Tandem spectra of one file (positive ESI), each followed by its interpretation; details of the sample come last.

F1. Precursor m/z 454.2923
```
313.274[1.00] C19H37O3+
314.276[0.72]
282.276[0.34]
149.131[0.10] C11H17+
257.253[0.09]
283.283[0.09]
300.159[0.09] C11H27NO6P+
83.010[0.08]
98.987[0.08]
175.035[0.08] C3H12O6P+
282.307[0.08]
294.954[0.08]
156.075[0.07]
363.214[0.07]
203.030[0.07]
115.960[0.07]
123.116[0.07] C9H15+
259.831[0.07]
287.157[0.07]
292.926[0.07]
348.233[0.07] C17H35NO4P+
103.074[0.07] C5H11O2+
163.081[0.07]
364.233[0.07]
258.104[0.07]
115.054[0.06] C9H7+
157.097[0.06]
221.225[0.06]
312.759[0.06]
124.015[0.06] C2H7NO3P+
175.112[0.06] C12H15O+
281.139[0.06]
270.104[0.06]
85.900[0.06]
184.056[0.06]
302.955[0.06]
```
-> LPE 16:0, C21H44NO7P, [M+H]+; lysophosphatidylethanolamine by its class-specific fragments. RT 393 s.

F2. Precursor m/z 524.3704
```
184.074[1.00] C5H15NO4P+
104.108[0.23] C5H14NO+
524.370[0.12] precursor
125.001[0.08] C2H6O4P+
86.096[0.07] C5H12N+
185.076[0.07]
341.305[0.06] C21H41O3+
506.358[0.05] C26H53NO6P+ loss of H2O
```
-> [M+H]+ of LPC 18:0, C26H54NO7P (rule-based lipid annotation). RT 435 s.

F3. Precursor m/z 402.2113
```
202.108[1.00] C9H16NO4+
145.050[0.28] C6H9O4+
123.117[0.17] C9H15+
203.112[0.17]
102.092[0.10] C5H12NO+
402.214[0.09] precursor
99.045[0.07] C5H7O2+
228.120[0.07]
162.076[0.06] C6H12NO4+
101.024[0.05] C4H5O3+
284.186[0.05] C15H26NO4+
```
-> Likely formula C19H31NO8 ([M+H]+, ion C19H32NO8+). Class: Carboxylic acids and derivatives. RT 154 s.
Structure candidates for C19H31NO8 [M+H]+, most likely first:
  CC1(C)CC(OC(=O)CCC(=O)O)CC(C)(C)N1CCOC(=O)CCC(=O)O (in silico) 0.22
  something else 0.78

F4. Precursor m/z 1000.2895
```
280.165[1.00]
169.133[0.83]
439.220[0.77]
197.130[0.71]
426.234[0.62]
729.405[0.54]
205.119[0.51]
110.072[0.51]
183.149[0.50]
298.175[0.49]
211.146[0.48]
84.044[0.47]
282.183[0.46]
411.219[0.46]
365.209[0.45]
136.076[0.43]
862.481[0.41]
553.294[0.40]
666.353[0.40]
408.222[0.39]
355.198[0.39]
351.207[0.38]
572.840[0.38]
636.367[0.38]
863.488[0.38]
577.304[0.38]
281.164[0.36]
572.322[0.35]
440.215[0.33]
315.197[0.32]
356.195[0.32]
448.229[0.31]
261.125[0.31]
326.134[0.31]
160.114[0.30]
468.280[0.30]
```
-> Unassigned. RT 263 s.

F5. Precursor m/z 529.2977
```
308.161[1.00] C15H22N3O4+
325.187[0.77]
183.149[0.64] C10H19N2O+
266.149[0.64]
195.078[0.41] C9H11N2O3+
307.177[0.32]
205.120[0.30]
212.103[0.27] C9H14N3O3+
184.107[0.26]
125.070[0.25]
326.191[0.21]
220.146[0.20] C12H18N3O+
280.165[0.20] C14H22N3O3+
263.141[0.19] C14H19N2O3+
211.144[0.18] C11H19N2O2+
309.165[0.17]
86.097[0.16] C5H12N+
298.176[0.16] C14H24N3O4+
336.155[0.14]
184.152[0.13]
495.241[0.13]
196.081[0.12]
279.181[0.12]
201.127[0.12] C14H17O+
290.146[0.12] C10H20N5O5+
281.168[0.11] C18H21N2O+
213.090[0.11]
529.303[0.10] precursor
395.196[0.10] C18H27N4O6+
291.137[0.09]
267.151[0.09]
377.176[0.09] C13H25N6O7+
167.082[0.09] C8H11N2O2+
262.159[0.09] C19H20N+
412.219[0.09] C18H30N5O6+
129.105[0.09]
```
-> Likely formula C23H40N6O8 ([M+H]+, ion C23H41N6O8+). Class: Carboxylic acids and derivatives. RT 179 s.

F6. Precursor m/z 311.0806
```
156.078[1.00] C6H10N3O2+
311.081[0.39] precursor
156.011[0.36] C6H6NO2S+
108.045[0.35] C6H6NO+
245.104[0.22] C12H13N4O2+ loss of H2O2S
154.060[0.22] C6H8N3O2+
173.060[0.21]
218.024[0.19] C6H8N3O4S+ loss of C6H7N
109.046[0.17]
92.050[0.15] C6H6N+
141.054[0.14] C7H9O3+
155.072[0.12] C8H11O3+
230.080[0.10]
127.050[0.10] C5H7N2O2+
157.080[0.08]
246.105[0.07]
236.034[0.06]
124.051[0.05] C5H6N3O+
157.015[0.05]
172.074[0.04]
174.061[0.04]
141.985[0.04]
```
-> Ion formula C12H15N4O4S+; adduct and structure open. Class: Benzene and substituted derivatives. RT 247 s.

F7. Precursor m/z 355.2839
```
95.086[1.00] C7H11+
245.226[0.74] C18H29+
263.235[0.62] C18H31O+ loss of C3H8O3
109.101[0.50] C8H13+
121.101[0.47] C9H13+
133.102[0.46] C10H13+
161.132[0.46] C12H17+
135.117[0.41] C10H15+
337.272[0.36] C21H37O3+ loss of H2O
119.084[0.35]
147.121[0.33]
81.071[0.32] C6H9+
123.117[0.32] C9H15+
163.147[0.28] C12H19+
189.163[0.28] C14H21+
93.069[0.26] C7H9+
165.167[0.25]
131.089[0.25]
94.073[0.25]
91.055[0.22] C7H7+
106.074[0.21]
96.088[0.21]
125.093[0.19]
107.100[0.18]
149.130[0.18]
120.088[0.16]
137.136[0.15]
111.063[0.15]
103.988[0.14]
107.086[0.14] C8H11+
97.067[0.14]
109.068[0.13]
153.126[0.13] C10H17O+
97.100[0.12] C7H13+
296.136[0.12]
75.951[0.12]
```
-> Likely formula C21H38O4 ([M+H]+, ion C21H39O4+). Class: Fatty Acyls. RT 463 s.

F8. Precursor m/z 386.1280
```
229.108[1.00] C12H13N4O+
386.128[0.36] precursor
231.124[0.32] C12H15N4O+
230.115[0.30]
215.092[0.21] C11H11N4O+
106.066[0.08] C7H8N+
156.012[0.07] C6H6NO2S+
202.097[0.07] C11H12N3O+
157.051[0.07]
320.151[0.07]
293.071[0.06]
214.088[0.05]
245.102[0.05]
232.127[0.04]
```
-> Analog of Sulfapyrazole (Cc1cc(NS(=O)(=O)c2ccc(N)cc2)n(-c2ccccc2)n1); mass difference +57.0215, +C2H3NO. That gives C18H19N5O3S ([M+H]+). The scaffold is a hypothesis. RT 336 s.

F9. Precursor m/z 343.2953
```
240.232[1.00] C15H30NO+
183.174[0.16] C12H23O+
241.236[0.15]
109.102[0.14] C8H13+
95.085[0.10] C7H11+
147.917[0.07]
273.923[0.06]
283.096[0.06]
301.137[0.05]
107.084[0.05]
160.114[0.05] C11H14N+
175.119[0.05]
180.941[0.05]
132.065[0.05] C5H10NO3+
81.071[0.05] C6H9+
101.040[0.05] C8H5+
269.083[0.05]
121.099[0.05]
157.048[0.05]
144.082[0.04] C10H10N+
105.069[0.04] C8H9+
196.130[0.04]
121.012[0.04]
254.847[0.04]
```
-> Ion formula C19H39N2O3+; adduct and structure open. Class: Carboxylic acids and derivatives. RT 317 s.

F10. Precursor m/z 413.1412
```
136.062[1.00] C5H6N5+
162.041[0.61]
281.099[0.20] C10H13N6O4+
163.043[0.09]
120.063[0.06]
137.066[0.05]
193.104[0.05]
295.992[0.05]
110.075[0.05]
275.980[0.05]
184.858[0.04]
175.835[0.04]
323.025[0.04]
119.030[0.04]
232.984[0.04]
```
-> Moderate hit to N6-Threonylcarbamoyladenosine, CC(O)C(NC(=O)Nc1ncnc2c1ncn2C1OC(CO)C(O)C1O)C(=O)O; C15H20N6O8 as [M+H]+. The formula is firmer than the structure. RT 154 s.

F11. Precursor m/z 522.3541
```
184.074[1.00] C5H15NO4P+
104.108[0.21] C5H14NO+
522.355[0.14] precursor
125.000[0.07] C2H6O4P+
185.077[0.05]
504.345[0.05] C26H51NO6P+ loss of H2O
```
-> lysophosphatidylcholine; LPC 18:1; C26H52NO7P; [M+H]+. RT 406 s.

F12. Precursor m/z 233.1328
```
203.086[1.00] C16H11+ loss of C2H6
191.086[0.81] C15H11+ loss of C3H6
218.109[0.66]
217.101[0.62] C17H13+ loss of CH4
91.056[0.62]
204.094[0.48]
178.076[0.40]
153.070[0.32] C12H9+ loss of C6H8
192.091[0.32]
219.110[0.30]
155.088[0.28]
105.070[0.27] C8H9+
205.100[0.27] C16H13+ loss of C2H4
117.070[0.27] C9H9+
233.134[0.22] precursor
215.081[0.21]
165.072[0.21] C13H9+ loss of C5H8
189.071[0.21] C15H9+ loss of C3H8
129.066[0.20]
190.079[0.19]
103.056[0.18] C8H7+
77.036[0.14]
115.054[0.14] C9H7+
203.940[0.14]
179.083[0.14]
202.077[0.13]
139.051[0.13]
216.092[0.13]
82.983[0.12]
192.979[0.12]
154.073[0.12]
87.043[0.11]
179.005[0.11]
130.080[0.11]
142.070[0.11]
142.939[0.11]
```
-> Ion formula C18H17+; adduct and structure open. Class: Dibenzocycloheptenes. RT 285 s.

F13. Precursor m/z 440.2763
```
184.074[1.00] C5H15NO4P+
104.108[0.25] C5H14NO+
125.003[0.19]
257.209[0.15] C15H29O3+
440.274[0.14] precursor
258.113[0.07] C8H21NO6P+
202.964[0.07]
305.187[0.07] C15H30O4P+
347.165[0.07]
179.098[0.07]
86.097[0.07] C5H12N+
270.085[0.07]
131.007[0.06]
238.159[0.06]
240.098[0.06] C8H19NO5P+
147.080[0.06] C10H11O+
96.090[0.06]
395.184[0.06]
175.035[0.05] C3H12O6P+
183.811[0.05]
230.992[0.05]
194.001[0.05]
70.082[0.05]
322.965[0.05]
422.272[0.05]
407.246[0.05]
109.103[0.05] C8H13+
183.097[0.05]
250.978[0.05]
131.086[0.05] C10H11+
133.065[0.05] C9H9O+
135.007[0.05]
156.809[0.05]
352.131[0.05]
349.165[0.05]
124.929[0.05]
```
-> LPC 12:0, C20H42NO7P, [M+H]+; lysophosphatidylcholine by its class-specific fragments. RT 325 s.

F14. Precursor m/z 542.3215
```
483.248[1.00] C23H41NaO7P+ loss of C3H9N
104.107[0.37] C5H14NO+
184.075[0.35]
146.983[0.27] C2H5NaO4P+
484.252[0.24]
542.319[0.17] precursor
337.273[0.16]
338.277[0.05]
485.255[0.05]
86.097[0.04] C5H12N+
```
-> Likely formula C26H50NO7P ([M+Na]+, ion C26H50NNaO7P+). Class: Glycerophospholipids. RT 383 s.

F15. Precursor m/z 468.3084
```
184.074[1.00]
104.107[0.39] C5H14NO+
468.307[0.14] precursor
185.077[0.10]
285.240[0.09]
125.000[0.08] C2H6O4P+
86.097[0.07] C5H12N+
```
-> Lipid: LPC 14:0 (C22H46NO7P, [M+H]+). RT 360 s.

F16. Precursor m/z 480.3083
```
339.290[1.00] C21H39O3+
340.292[0.37]
308.295[0.29] C20H38NO+
309.293[0.15]
319.231[0.10] C20H31O3+
98.984[0.09] H4O4P+
100.988[0.09] C3HO4+
149.130[0.08]
183.059[0.08]
247.244[0.08] C18H31+
209.076[0.08]
216.067[0.08]
315.146[0.07]
96.096[0.07]
216.085[0.07]
336.996[0.07]
137.140[0.07]
279.249[0.07]
311.182[0.07]
273.141[0.06]
310.162[0.06]
135.005[0.06]
136.120[0.06]
304.288[0.06] C17H38NO3+
443.318[0.06]
237.196[0.06]
421.202[0.06]
198.058[0.06]
106.134[0.05]
121.099[0.05]
135.119[0.05]
163.149[0.05] C12H19+
402.364[0.05]
193.193[0.05]
375.175[0.05]
116.032[0.05]
```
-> LPE 18:1, C23H46NO7P, [M+H]+; lysophosphatidylethanolamine by its class-specific fragments. RT 404 s.

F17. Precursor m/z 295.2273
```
91.054[1.00] C7H7+
105.070[0.99] C8H9+
95.085[0.97] C7H11+
93.070[0.83] C7H9+
107.085[0.82] C8H11+
135.117[0.69] C10H15+
151.111[0.67] C10H15O+
119.085[0.64] C9H11+
133.101[0.62] C10H13+
117.069[0.57] C9H9+
125.096[0.53] C8H13O+
277.216[0.53] C18H29O2+ loss of H2O
147.118[0.53] C11H15+
131.086[0.52] C10H11+
109.067[0.44] C7H9O+
134.107[0.43]
121.103[0.43]
129.069[0.41] C10H9+
109.102[0.38] C8H13+
159.116[0.38] C12H15+
171.116[0.37]
81.072[0.36]
97.065[0.35] C6H9O+
179.142[0.34] C12H19O+
161.134[0.34] C12H17+
145.102[0.32] C11H13+
123.081[0.31] C8H11O+
149.133[0.30] C11H17+
143.086[0.29] C11H11+
106.072[0.29]
107.052[0.29]
108.091[0.29]
94.074[0.26]
97.102[0.26] C7H13+
195.138[0.26] C12H19O2+
111.084[0.26]
```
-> Ion formula C18H31O3+; adduct and structure open. RT 411 s.

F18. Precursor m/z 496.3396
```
184.074[1.00] C5H15NO4P+
104.107[0.27] C5H14NO+
125.000[0.14] C2H6O4P+
496.338[0.13] precursor
185.079[0.12]
313.275[0.06] C19H37O3+
86.095[0.05] C5H12N+
478.327[0.05] C24H49NO6P+ loss of H2O
105.113[0.04]
```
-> lysophosphatidylcholine; LPC 16:0; C24H50NO7P; [M+H]+. Branching and the place of the chain on the backbone are not determined. RT 398 s.

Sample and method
Source: Homo sapiens
MS platform: maXis
Study design: Untargeted LC-MS metabolomics of human breast milk samples to detect maternal drugs and dietary compounds in milk. The runs are milk samples from mothers plus blanks; there is no experimental group design.
This injection: material: breast milk; method: RPLC positive mode, maXis impact HD
Dataset: human breast milk metabolomics (positive mode)
